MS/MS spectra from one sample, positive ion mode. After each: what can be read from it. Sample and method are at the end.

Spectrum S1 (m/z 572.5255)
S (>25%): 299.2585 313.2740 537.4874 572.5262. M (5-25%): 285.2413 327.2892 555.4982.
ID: diacylglycerol; DG 15:0_16:0; C34H66O5; [M+NH4]+. tR 451 s.
Fragment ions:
  572.5262 C34H70NO5+ precursor
  555.4982 C34H67O5+
  537.4874 C34H65O4+
  327.2892 C20H39O3+
  313.2740 C19H37O3+
  299.2585 C18H35O3+
  285.2413 C17H33O3+

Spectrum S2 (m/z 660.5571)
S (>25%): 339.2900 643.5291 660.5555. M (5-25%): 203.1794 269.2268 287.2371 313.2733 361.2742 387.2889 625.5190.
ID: Fragments are those of a diacylglycerol. Mass fits DG 38:5, C41H70O5, as [M+NH4]+. tR 452 s.
Fragment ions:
  660.5555 C41H74NO5+ precursor
  643.5291 C41H71O5+
  625.5190 C41H69O4+
  387.2889 C25H39O3+
  361.2742 C23H37O3+
  339.2900 C21H39O3+
  313.2733 C19H37O3+
  287.2371 C20H31O+
  269.2268 C20H29+
  203.1794 C15H23+

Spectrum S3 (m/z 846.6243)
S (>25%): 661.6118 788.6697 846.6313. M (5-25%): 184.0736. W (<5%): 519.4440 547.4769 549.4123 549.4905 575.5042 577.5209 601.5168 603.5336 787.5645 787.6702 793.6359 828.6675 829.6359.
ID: [M+H]+ of PS 40:1, C46H88NO10P (rule-based lipid annotation). Sum composition; the individual chains are not resolved. tR 452 s.
Fragment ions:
  846.6313 C46H89NO10P+ precursor
  661.6118 C43H81O4+
  603.5336 C39H71O4+
  601.5168 C39H69O4+
  577.5209 C37H69O4+

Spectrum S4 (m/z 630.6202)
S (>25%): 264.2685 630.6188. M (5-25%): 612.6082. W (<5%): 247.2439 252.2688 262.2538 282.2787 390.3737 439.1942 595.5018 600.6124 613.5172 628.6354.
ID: The ion is C42H80NO2+. Likely class: Sphingolipids. Confidence 1.00. tR 454 s.
Fragment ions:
  630.6188 C42H80NO2+ precursor
  612.6082 C42H78NO+
  600.6124 C41H78NO+
  390.3737 C26H48NO+
  282.2787 C18H36NO+
  264.2685 C18H34N+
  262.2538 C18H32N+
  252.2688 C17H34N+

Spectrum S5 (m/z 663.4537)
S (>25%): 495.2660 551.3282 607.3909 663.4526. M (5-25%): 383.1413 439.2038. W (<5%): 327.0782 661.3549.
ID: Neutral formula C42H63O4P ([M+H]+); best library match Tris(2,4-di-tert-butylphenyl)phosphate, SMILES CC(C)(C)c1ccc(OP(=O)(Oc2ccc(C(C)(C)C)cc2C(C)(C)C)Oc2ccc(C(C)(C)C)cc2C(C)(C)C)c(C(C)(C)C)c1. Compound class: Organic acids and derivatives > Organic phosphoric acids and derivatives. tR 454 s.
Fragment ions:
  663.4526 C42H64O4P+ precursor
  607.3909 C38H56O4P+
  551.3282 C34H48O4P+
  495.2660 C30H40O4P+
  439.2038 C26H32O4P+
  383.1413 C22H24O4P+

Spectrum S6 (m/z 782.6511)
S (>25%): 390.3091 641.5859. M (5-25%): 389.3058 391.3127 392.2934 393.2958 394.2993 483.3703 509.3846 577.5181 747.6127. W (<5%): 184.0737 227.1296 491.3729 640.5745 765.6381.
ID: The ion is C46H88NO8+. Confidence 0.92. tR 454 s.
Fragment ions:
  747.6127 C46H83O7+
  641.5859 C43H77O3+
  577.5181 C37H69O4+
  509.3846 C30H53O6+
  483.3703 C28H51O6+
  392.2934 C27H38NO+
  389.3058 C25H41O3+

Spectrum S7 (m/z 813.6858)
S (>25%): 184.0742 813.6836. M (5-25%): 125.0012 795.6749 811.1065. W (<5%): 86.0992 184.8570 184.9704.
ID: SM 42:2;O2, C47H93N2O6P, [M+H]+; sphingomyelin by its class-specific fragments. tR 455 s.
Fragment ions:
  813.6836 C47H94N2O6P+ precursor
  795.6749 C47H92N2O5P+
  184.0742 C5H15NO4P+

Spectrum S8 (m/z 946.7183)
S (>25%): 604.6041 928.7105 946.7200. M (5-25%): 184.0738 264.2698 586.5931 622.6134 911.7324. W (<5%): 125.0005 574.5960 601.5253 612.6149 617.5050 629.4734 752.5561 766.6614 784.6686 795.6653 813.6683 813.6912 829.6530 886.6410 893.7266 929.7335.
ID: C52H99NO13, [M+H]+: Hex2Cer 18:1;O2/22:0 or an isomer (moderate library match). (dihexosylceramide). tR 455 s.
Fragment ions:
  946.7200 C52H100NO13+ precursor
  928.7105 C52H98NO12+
  766.6614 C46H88NO7+
  622.6134 C40H80NO3+
  604.6041 C40H78NO2+
  586.5931 C40H76NO+
  574.5960 C39H76NO+
  264.2698 C18H34N+

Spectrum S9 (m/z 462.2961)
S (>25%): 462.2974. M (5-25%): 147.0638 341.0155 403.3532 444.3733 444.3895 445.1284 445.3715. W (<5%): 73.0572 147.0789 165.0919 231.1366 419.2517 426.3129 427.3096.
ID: No annotation. tR 456 s.

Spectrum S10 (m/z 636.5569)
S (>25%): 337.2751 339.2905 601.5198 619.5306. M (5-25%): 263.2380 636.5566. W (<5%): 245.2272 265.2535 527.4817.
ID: Fragments are those of a diacylglycerol. Mass fits DG 18:1_18:2, C39H70O5, as [M+NH4]+. tR 456 s.
Fragment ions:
  636.5566 C39H74NO5+ precursor
  619.5306 C39H71O5+
  601.5198 C39H69O4+
  339.2905 C21H39O3+
  337.2751 C21H37O3+
  263.2380 C18H31O+

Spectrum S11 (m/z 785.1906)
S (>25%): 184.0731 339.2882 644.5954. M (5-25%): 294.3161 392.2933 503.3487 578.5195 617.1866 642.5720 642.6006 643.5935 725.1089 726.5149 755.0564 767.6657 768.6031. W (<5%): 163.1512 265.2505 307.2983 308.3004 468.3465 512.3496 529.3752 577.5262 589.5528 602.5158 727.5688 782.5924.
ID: No confident match or formula. tR 456 s.

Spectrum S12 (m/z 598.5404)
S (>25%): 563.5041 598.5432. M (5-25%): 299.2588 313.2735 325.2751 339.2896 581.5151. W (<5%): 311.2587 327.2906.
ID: Fragments are those of a diacylglycerol. Mass fits DG 33:1, C36H68O5, as [M+NH4]+. tR 461 s.
Fragment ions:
  598.5432 C36H72NO5+ precursor
  581.5151 C36H69O5+
  563.5041 C36H67O4+
  339.2896 C21H39O3+
  325.2751 C20H37O3+
  313.2735 C19H37O3+
  299.2588 C18H35O3+

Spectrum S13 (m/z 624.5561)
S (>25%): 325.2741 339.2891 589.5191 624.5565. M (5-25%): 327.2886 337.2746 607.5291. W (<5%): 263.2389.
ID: [M+NH4]+ of DG 35:2, C38H70O5 (rule-based lipid annotation). tR 463 s.
Fragment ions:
  624.5565 C38H74NO5+ precursor
  607.5291 C38H71O5+
  589.5191 C38H69O4+
  339.2891 C21H39O3+
  337.2746 C21H37O3+
  327.2886 C20H39O3+
  325.2741 C20H37O3+

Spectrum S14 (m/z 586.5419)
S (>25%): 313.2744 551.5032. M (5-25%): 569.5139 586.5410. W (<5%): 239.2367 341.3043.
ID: [M+NH4]+ of DG 16:0_16:0, C35H68O5 (rule-based lipid annotation). Branching and the place of the chain on the backbone are not determined. tR 466 s.
Fragment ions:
  586.5410 C35H72NO5+ precursor
  569.5139 C35H69O5+
  551.5032 C35H67O4+
  313.2744 C19H37O3+

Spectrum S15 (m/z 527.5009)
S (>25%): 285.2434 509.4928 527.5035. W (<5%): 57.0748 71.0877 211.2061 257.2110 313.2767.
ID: The ion is C33H67O4+. Likely class: Glycerolipids. Confidence 0.98. tR 469 s.
Fragment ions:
  527.5035 C33H67O4+ precursor
  509.4928 C33H65O3+
  285.2434 C17H33O3+
  257.2110 C15H29O3+
  211.2061 C14H27O+

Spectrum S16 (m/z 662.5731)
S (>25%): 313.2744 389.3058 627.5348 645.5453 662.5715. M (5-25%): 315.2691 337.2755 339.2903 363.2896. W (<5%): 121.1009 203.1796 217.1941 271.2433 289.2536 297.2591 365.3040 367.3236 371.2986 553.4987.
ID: diacylglycerol; DG 38:4; C41H72O5; [M+NH4]+. tR 469 s.
Fragment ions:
  662.5715 C41H76NO5+ precursor
  645.5453 C41H73O5+
  627.5348 C41H71O4+
  389.3058 C25H41O3+
  363.2896 C23H39O3+
  339.2903 C21H39O3+
  337.2755 C21H37O3+
  315.2691 C22H35O+
  313.2744 C19H37O3+
  297.2591 C22H33+
  289.2536 C20H33O+

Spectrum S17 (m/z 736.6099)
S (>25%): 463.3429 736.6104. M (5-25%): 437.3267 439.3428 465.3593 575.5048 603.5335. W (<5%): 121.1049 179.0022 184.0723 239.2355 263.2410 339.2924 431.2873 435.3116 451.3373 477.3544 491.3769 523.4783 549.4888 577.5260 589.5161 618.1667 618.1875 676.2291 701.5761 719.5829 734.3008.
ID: Tentative composition C44H82NO7+. Confidence 0.61. tR 469 s.
Ranked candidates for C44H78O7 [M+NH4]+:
  CCC=CCCCCOC(CCCCC(=O)OCC(CO)COC(=O)CCCCCCCC=CCC=CCCCCC)OCCCCC=CCC, p=15%
  CCCCCC=CCC=CCCCCCCCC(=O)OCC(CO)COC(=O)CCC(OCCC=CCCCCC)OCCC=CCCCCC, p=13%
  other, p=72%
Fragment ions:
  736.6104 C44H82NO7+ precursor
  719.5829 C44H79O7+
  701.5761 C44H77O6+
  603.5335 C39H71O4+
  589.5161 C38H69O4+
  575.5048 C37H67O4+
  549.4888 C35H65O4+
  491.3769 C30H51O5+
  465.3593 C28H49O5+
  463.3429 C28H47O5+
  439.3428 C26H47O5+
  437.3267 C26H45O5+

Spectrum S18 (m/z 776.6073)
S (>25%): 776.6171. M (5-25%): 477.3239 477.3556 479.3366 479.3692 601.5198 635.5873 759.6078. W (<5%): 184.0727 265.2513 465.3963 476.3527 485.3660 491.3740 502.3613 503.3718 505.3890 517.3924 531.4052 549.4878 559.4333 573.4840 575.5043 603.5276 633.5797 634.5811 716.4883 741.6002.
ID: Unknown. tR 470 s.

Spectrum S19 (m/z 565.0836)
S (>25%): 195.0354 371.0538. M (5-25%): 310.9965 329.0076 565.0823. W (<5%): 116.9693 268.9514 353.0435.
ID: No confident match or formula. tR 471 s.

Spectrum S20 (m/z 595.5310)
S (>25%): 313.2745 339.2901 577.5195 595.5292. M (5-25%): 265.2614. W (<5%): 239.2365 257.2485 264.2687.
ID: Tentative composition C37H71O5+. tR 471 s.
Fragment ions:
  595.5292 C37H71O5+ precursor
  577.5195 C37H69O4+
  339.2901 C21H39O3+
  313.2745 C19H37O3+

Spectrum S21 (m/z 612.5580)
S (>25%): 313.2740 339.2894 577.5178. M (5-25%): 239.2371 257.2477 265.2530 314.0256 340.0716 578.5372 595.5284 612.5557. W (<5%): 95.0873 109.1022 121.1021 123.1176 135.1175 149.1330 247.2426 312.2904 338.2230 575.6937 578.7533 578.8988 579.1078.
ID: [M+NH4]+ of DG 16:0_18:1, C37H70O5 (rule-based lipid annotation). tR 472 s.
Fragment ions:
  612.5557 C37H74NO5+ precursor
  595.5284 C37H71O5+
  577.5178 C37H69O4+
  339.2894 C21H39O3+
  313.2740 C19H37O3+
  265.2530 C18H33O+
  257.2477 C16H33O2+
  247.2426 C18H31+
  239.2371 C16H31O+

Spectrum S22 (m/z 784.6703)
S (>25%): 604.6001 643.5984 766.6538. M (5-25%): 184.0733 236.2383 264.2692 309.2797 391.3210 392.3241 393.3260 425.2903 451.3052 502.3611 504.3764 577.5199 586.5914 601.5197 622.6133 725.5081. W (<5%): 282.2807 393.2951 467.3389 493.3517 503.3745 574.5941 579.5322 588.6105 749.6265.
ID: Lipid HexCer 40:1;O2 (C46H89NO8, [M+H]+); chains and positions are not fixed. Confidence 0.93. tR 472 s.
Fragment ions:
  766.6538 C46H88NO7+
  749.6265 C46H85O7+
  622.6133 C40H80NO3+
  604.6001 C40H78NO2+
  586.5914 C40H76NO+
  579.5322 C37H71O4+
  577.5199 C37H69O4+
  425.2903 C24H41O6+
  391.3210 C25H43O3+
  309.2797 C20H37O2+
  264.2692 C18H34N+
  236.2383 C16H30N+
  184.0733 C9H12O4+•

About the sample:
Organism: Homo sapiens
This injection: material: white subcutaneous adipose tissue; method: QTOF positive mode
Study: Metabolomics Workbench ST000662 - GNPS - Lipidomics of hormone-sensitive lipase variants
